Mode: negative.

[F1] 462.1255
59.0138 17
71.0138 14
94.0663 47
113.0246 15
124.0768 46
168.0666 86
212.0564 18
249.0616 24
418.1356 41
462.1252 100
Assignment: Tentative composition C18H24NO13-. (p = 0.79). Energy setting: 27.5.

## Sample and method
Species named by the depositors: Tamarindus indica
Instrument: Q Exactive
Study: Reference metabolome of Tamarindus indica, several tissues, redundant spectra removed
